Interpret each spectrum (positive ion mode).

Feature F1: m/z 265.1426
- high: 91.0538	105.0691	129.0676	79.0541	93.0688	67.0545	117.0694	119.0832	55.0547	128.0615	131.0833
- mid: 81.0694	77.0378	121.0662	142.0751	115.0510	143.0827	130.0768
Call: Likely formula C15H20O4 ([M+H]+, ion C15H21O4+). tR 672 s.
Annotated peaks: 117.0694 C9H9+; 105.0691 C8H9+; 93.0688 C7H9+; 91.0538 C7H7+; 81.0694 C6H9+; 79.0541 C6H7+; 77.0378 C6H5+; 67.0545 C5H7+; 55.0547 C4H7+
Structure candidates for C15H20O4 [M+H]+, most likely first: C=C1C(=O)OCC1CC=C(C)CC1CC(C)C(=O)O1 (0.28); other (0.72)

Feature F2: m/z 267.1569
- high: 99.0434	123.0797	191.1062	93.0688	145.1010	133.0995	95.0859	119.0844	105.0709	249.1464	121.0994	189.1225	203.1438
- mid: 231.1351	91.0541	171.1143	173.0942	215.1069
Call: Composition C15H23O4+; not identified further. tR 672 s.
Annotated peaks: 249.1464 C15H21O3+ (loss of H2O); 231.1351 C15H19O2+ (loss of 2 H2O); 215.1069 C14H15O2+ (loss of CH8O2); 203.1438 C14H19O+ (loss of CH2O2 + H2O); 191.1062 C12H15O2+ (loss of C3H8O2); 173.0942 C12H13O+ (loss of C3H10O3); 171.1143 C13H15+ (loss of C2H8O4); 123.0797 C8H11O+; 119.0844 C9H11+; 105.0709 C8H9+; 99.0434 C5H7O2+; 95.0859 C7H11+; 93.0688 C7H9+; 91.0541 C7H7+

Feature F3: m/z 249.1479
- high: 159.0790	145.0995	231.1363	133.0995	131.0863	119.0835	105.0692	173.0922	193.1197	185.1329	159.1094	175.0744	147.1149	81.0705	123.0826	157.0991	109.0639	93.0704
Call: Composition C15H21O3+; not identified further. tR 675 s.
Annotated peaks: 231.1363 C15H19O2+ (loss of H2O); 193.1197 C12H17O2+ (loss of C3H4O); 185.1329 C14H17+ (loss of CH2O2 + H2O); 175.0744 C11H11O2+ (loss of C4H10O); 159.0790 C11H11O+ (loss of C4H10O2); 157.0991 C12H13+ (loss of C3H8O3); 147.1149 C11H15+; 119.0835 C9H11+; 109.0639 C7H9O+; 105.0692 C8H9+; 93.0704 C7H9+; 81.0705 C6H9+

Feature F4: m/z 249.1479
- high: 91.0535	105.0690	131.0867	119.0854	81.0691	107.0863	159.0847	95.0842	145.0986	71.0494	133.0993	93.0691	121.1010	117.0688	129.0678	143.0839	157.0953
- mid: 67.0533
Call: Composition C15H21O3+; not identified further. Co-elutes with F2, which gives this ion as a fragment: possibly formed in the source. tR 675 s.
Annotated peaks: 143.0839 C11H11+; 119.0854 C9H11+; 117.0688 C9H9+; 107.0863 C8H11+; 105.0690 C8H9+; 95.0842 C7H11+; 93.0691 C7H9+; 91.0535 C7H7+; 81.0691 C6H9+; 71.0494 C4H7O+; 67.0533 C5H7+

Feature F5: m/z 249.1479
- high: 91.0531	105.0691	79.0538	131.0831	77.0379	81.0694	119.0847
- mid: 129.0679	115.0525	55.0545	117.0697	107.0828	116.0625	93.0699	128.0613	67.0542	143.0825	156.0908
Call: Composition C15H21O3+; not identified further. tR 676 s.
Annotated peaks: 119.0847 C9H11+; 117.0697 C9H9+; 115.0525 C9H7+; 105.0691 C8H9+; 93.0699 C7H9+; 91.0531 C7H7+; 81.0694 C6H9+; 79.0538 C6H7+; 77.0379 C6H5+; 67.0542 C5H7+; 55.0545 C4H7+

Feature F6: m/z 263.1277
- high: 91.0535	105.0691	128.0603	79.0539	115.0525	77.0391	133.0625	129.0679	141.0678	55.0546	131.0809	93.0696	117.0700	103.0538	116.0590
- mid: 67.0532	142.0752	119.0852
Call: Likely formula C15H18O4 ([M+H]+, ion C15H19O4+). tR 679 s.
Annotated peaks: 141.0678 C11H9+; 119.0852 C9H11+; 117.0700 C9H9+; 115.0525 C9H7+; 105.0691 C8H9+; 103.0538 C8H7+; 93.0696 C7H9+; 91.0535 C7H7+; 79.0539 C6H7+; 77.0391 C6H5+; 67.0532 C5H7+; 55.0546 C4H7+

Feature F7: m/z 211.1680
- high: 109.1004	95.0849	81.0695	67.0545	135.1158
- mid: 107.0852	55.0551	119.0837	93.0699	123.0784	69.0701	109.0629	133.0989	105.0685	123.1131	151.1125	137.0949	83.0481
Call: Composition C13H23O2+; not identified further. tR 682 s.
Annotated peaks: 151.1125 C10H15O+ (loss of C3H8O); 137.0949 C9H13O+ (loss of C4H10O); 135.1158 C10H15+ (loss of C3H8O2); 123.0784 C8H11O+ (loss of C5H12O); 109.1004 C8H13+; 109.0629 C7H9O+; 107.0852 C8H11+; 105.0685 C8H9+; 95.0849 C7H11+; 93.0699 C7H9+; 83.0481 C5H7O+; 81.0695 C6H9+; 69.0701 C5H9+; 67.0545 C5H7+; 55.0551 C4H7+

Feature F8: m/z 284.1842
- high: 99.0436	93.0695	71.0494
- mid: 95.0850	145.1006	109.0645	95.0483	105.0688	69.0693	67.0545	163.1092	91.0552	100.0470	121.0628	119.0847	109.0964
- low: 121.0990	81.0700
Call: Likely formula C15H22O4 ([M+NH4]+, ion C15H26NO4+). tR 683 s.
Annotated peaks: 121.0628 C8H9O+; 119.0847 C9H11+; 109.0645 C7H9O+; 105.0688 C8H9+; 99.0436 C5H7O2+; 95.0850 C7H11+; 95.0483 C6H7O+; 93.0695 C7H9+; 91.0552 C7H7+; 81.0700 C6H9+; 71.0494 C4H7O+; 69.0693 C5H9+; 67.0545 C5H7+

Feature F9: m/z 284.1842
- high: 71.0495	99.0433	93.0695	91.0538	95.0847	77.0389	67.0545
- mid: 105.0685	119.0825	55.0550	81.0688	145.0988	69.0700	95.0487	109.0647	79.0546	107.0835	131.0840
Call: Likely formula C15H22O4 ([M+NH4]+, ion C15H26NO4+). tR 683 s.
Annotated peaks: 109.0647 C7H9O+; 107.0835 C8H11+; 105.0685 C8H9+; 99.0433 C5H7O2+; 95.0847 C7H11+; 95.0487 C6H7O+; 93.0695 C7H9+; 91.0538 C7H7+; 81.0688 C6H9+; 79.0546 C6H7+; 77.0389 C6H5+; 71.0495 C4H7O+; 69.0700 C5H9+; 67.0545 C5H7+; 55.0550 C4H7+

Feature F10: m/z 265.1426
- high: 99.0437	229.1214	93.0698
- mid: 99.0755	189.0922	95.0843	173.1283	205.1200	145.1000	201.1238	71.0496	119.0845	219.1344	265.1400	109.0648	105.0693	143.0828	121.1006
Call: Composition C15H21O4+; not identified further. tR 684 s.
Annotated peaks: 265.1400 precursor; 229.1214 C15H17O2+ (loss of 2 H2O); 205.1200 C13H17O2+ (loss of C2H4O2); 119.0845 C9H11+; 109.0648 C7H9O+; 105.0693 C8H9+; 99.0437 C5H7O2+; 95.0843 C7H11+; 93.0698 C7H9+; 71.0496 C4H7O+

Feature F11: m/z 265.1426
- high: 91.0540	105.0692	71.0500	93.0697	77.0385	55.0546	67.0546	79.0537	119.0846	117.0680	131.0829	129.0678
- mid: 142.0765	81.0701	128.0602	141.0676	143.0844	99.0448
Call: Likely formula C15H20O4 ([M+H]+, ion C15H21O4+). tR 684 s.
Annotated peaks: 143.0844 C11H11+; 119.0846 C9H11+; 117.0680 C9H9+; 105.0692 C8H9+; 99.0448 C5H7O2+; 93.0697 C7H9+; 91.0540 C7H7+; 81.0701 C6H9+; 79.0537 C6H7+; 77.0385 C6H5+; 71.0500 C4H7O+; 67.0546 C5H7+; 55.0546 C4H7+
Structure candidates for C15H20O4 [M+H]+, most likely first: C=C1C(=O)OCC1CC=C(C)CC1CC(C)C(=O)O1 (0.14); other (0.86)

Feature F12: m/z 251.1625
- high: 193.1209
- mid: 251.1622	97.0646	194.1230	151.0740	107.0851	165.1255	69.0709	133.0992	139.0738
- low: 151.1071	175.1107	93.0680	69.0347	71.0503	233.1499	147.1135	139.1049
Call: Likely formula C15H22O3 ([M+H]+, ion C15H23O3+). tR 685 s.
Annotated peaks: 251.1622 precursor; 193.1209 C12H17O2+ (loss of C3H6O); 175.1107 C12H15O+ (loss of C3H8O2); 165.1255 C11H17O+ (loss of C4H6O2); 151.0740 C9H11O2+; 139.0738 C8H11O2+; 107.0851 C8H11+; 97.0646 C6H9O+; 93.0680 C7H9+; 71.0503 C4H7O+; 69.0709 C5H9+; 69.0347 C4H5O+

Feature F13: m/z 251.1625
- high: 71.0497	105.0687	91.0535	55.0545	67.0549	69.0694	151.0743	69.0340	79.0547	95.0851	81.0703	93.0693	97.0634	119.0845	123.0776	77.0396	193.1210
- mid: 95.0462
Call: Likely formula C15H22O3 ([M+H]+, ion C15H23O3+). tR 685 s.
Annotated peaks: 193.1210 C12H17O2+ (loss of C3H6O); 151.0743 C9H11O2+; 119.0845 C9H11+; 105.0687 C8H9+; 97.0634 C6H9O+; 95.0851 C7H11+; 93.0693 C7H9+; 91.0535 C7H7+; 81.0703 C6H9+; 79.0547 C6H7+; 77.0396 C6H5+; 71.0497 C4H7O+; 69.0694 C5H9+; 69.0340 C4H5O+; 67.0549 C5H7+; 55.0545 C4H7+

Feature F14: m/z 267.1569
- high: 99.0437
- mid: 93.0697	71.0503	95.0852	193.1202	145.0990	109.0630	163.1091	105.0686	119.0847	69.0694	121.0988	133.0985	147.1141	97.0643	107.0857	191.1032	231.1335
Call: Composition C15H23O4+; not identified further. tR 686 s.
Annotated peaks: 193.1202 C12H17O2+ (loss of C3H6O2); 119.0847 C9H11+; 109.0630 C7H9O+; 107.0857 C8H11+; 105.0686 C8H9+; 99.0437 C5H7O2+; 97.0643 C6H9O+; 95.0852 C7H11+; 93.0697 C7H9+; 71.0503 C4H7O+; 69.0694 C5H9+
Structure candidates for C15H24O5 [M+H-H2O]+, most likely first: Dihydroartemisinin, CC1CCC2C(C)C(O)OC3OC4(C)CCC1C32OO4 (0.12); other (0.88)

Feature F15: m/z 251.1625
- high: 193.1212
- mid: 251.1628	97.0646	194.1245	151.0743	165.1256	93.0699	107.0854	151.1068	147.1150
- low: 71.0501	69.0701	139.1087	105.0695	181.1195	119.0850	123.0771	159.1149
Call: Likely formula C15H22O3 ([M+H]+, ion C15H23O3+). tR 687 s.
Annotated peaks: 251.1628 precursor; 193.1212 C12H17O2+ (loss of C3H6O); 165.1256 C11H17O+ (loss of C4H6O2); 151.0743 C9H11O2+; 147.1150 C11H15+; 107.0854 C8H11+; 105.0695 C8H9+; 97.0646 C6H9O+; 93.0699 C7H9+; 71.0501 C4H7O+; 69.0701 C5H9+

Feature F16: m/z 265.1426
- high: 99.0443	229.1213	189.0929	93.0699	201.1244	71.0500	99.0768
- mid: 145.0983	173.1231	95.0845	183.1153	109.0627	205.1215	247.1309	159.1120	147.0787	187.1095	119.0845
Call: Composition C15H21O4+; not identified further. tR 688 s.
Annotated peaks: 247.1309 C15H19O3+ (loss of H2O); 229.1213 C15H17O2+ (loss of 2 H2O); 205.1215 C13H17O2+ (loss of C2H4O2); 187.1095 C13H15O+ (loss of C2H6O3); 183.1153 C14H15+ (loss of CH6O4); 147.0787 C10H11O+; 119.0845 C9H11+; 99.0443 C5H7O2+; 95.0845 C7H11+; 93.0699 C7H9+; 71.0500 C4H7O+

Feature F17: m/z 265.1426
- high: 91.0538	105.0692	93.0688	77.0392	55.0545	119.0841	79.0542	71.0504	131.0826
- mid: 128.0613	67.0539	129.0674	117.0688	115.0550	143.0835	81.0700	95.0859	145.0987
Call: Likely formula C15H20O4 ([M+H]+, ion C15H21O4+). tR 689 s.
Annotated peaks: 143.0835 C11H11+; 119.0841 C9H11+; 117.0688 C9H9+; 115.0550 C9H7+; 105.0692 C8H9+; 95.0859 C7H11+; 93.0688 C7H9+; 91.0538 C7H7+; 81.0700 C6H9+; 79.0542 C6H7+; 77.0392 C6H5+; 67.0539 C5H7+; 55.0545 C4H7+
Structure candidates for C15H20O4 [M+H]+, most likely first: C=C1C(=O)OCC1CC=C(C)CC1CC(C)C(=O)O1 (0.14); other (0.86)

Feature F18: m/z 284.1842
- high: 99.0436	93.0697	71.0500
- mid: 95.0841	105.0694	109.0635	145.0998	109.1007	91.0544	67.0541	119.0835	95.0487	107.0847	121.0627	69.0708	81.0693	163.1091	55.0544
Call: Likely formula C15H22O4 ([M+NH4]+, ion C15H26NO4+). tR 690 s.
Annotated peaks: 121.0627 C8H9O+; 119.0835 C9H11+; 109.1007 C8H13+; 109.0635 C7H9O+; 107.0847 C8H11+; 105.0694 C8H9+; 99.0436 C5H7O2+; 95.0841 C7H11+; 95.0487 C6H7O+; 93.0697 C7H9+; 91.0544 C7H7+; 81.0693 C6H9+; 71.0500 C4H7O+; 69.0708 C5H9+; 67.0541 C5H7+; 55.0544 C4H7+

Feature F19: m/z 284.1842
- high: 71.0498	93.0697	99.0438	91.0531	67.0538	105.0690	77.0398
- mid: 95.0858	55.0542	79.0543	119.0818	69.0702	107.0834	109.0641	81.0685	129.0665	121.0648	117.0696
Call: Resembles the [M+NH4]+ spectrum of 3-methylidene-4-[(E)-3-methyl-4-(4-methyl-5-oxooxolan-2-yl)but-2-enyl]oxolan-2-one (C=C1C(=O)OCC1CC=C(C)CC1CC(C)C(=O)O1, m/z 282.1700); the precursor differs by +H2. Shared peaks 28, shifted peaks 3. Likely C15H22O4, observed as [M+NH4]+. The scaffold is a hypothesis. tR 690 s.
Annotated peaks: 121.0648 C8H9O+; 117.0696 C9H9+; 109.0641 C7H9O+; 105.0690 C8H9+; 99.0438 C5H7O2+; 95.0858 C7H11+; 93.0697 C7H9+; 91.0531 C7H7+; 81.0685 C6H9+; 79.0543 C6H7+; 71.0498 C4H7O+; 69.0702 C5H9+; 67.0538 C5H7+; 55.0542 C4H7+

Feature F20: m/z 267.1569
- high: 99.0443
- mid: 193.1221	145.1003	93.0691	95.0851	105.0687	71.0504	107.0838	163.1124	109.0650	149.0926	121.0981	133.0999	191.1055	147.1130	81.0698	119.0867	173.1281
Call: Composition C15H23O4+; not identified further. tR 692 s.
Annotated peaks: 193.1221 C12H17O2+ (loss of C3H6O2); 191.1055 C12H15O2+ (loss of C3H8O2); 163.1124 C11H15O+; 109.0650 C7H9O+; 107.0838 C8H11+; 105.0687 C8H9+; 99.0443 C5H7O2+; 95.0851 C7H11+; 93.0691 C7H9+; 81.0698 C6H9+
Structure candidates, most likely first: CC1=COC2OC3(C)CCC4C(C)CCC1C24OO3 as [M+H]+ (0.07); Deoxyartemisinin, CC1CCC2C(C)C(=O)OC3OC4(C)CCC1C32O4 as [M+H]+ (0.06); Dihydroartemisinin, CC1CCC2C(C)C(O)OC3OC4(C)CCC1C32OO4 as [M+H-H2O]+ (0.03); other (0.84)

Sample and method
Sample origin: Sarcandra hainanensis
MS platform: 6520B Q-TOF LC/MS
Study design: UPLC-MS/MS profiling of a Sarcandra hainanensis plant extract to discover lindenane sesquiterpenoids. Runs differ only by the precursor m/z range acquired; there is no comparison between experimental groups.
Material: plant extract
Study: UPLC-MS/MS data of Sarcandra hainanensis extract
Repository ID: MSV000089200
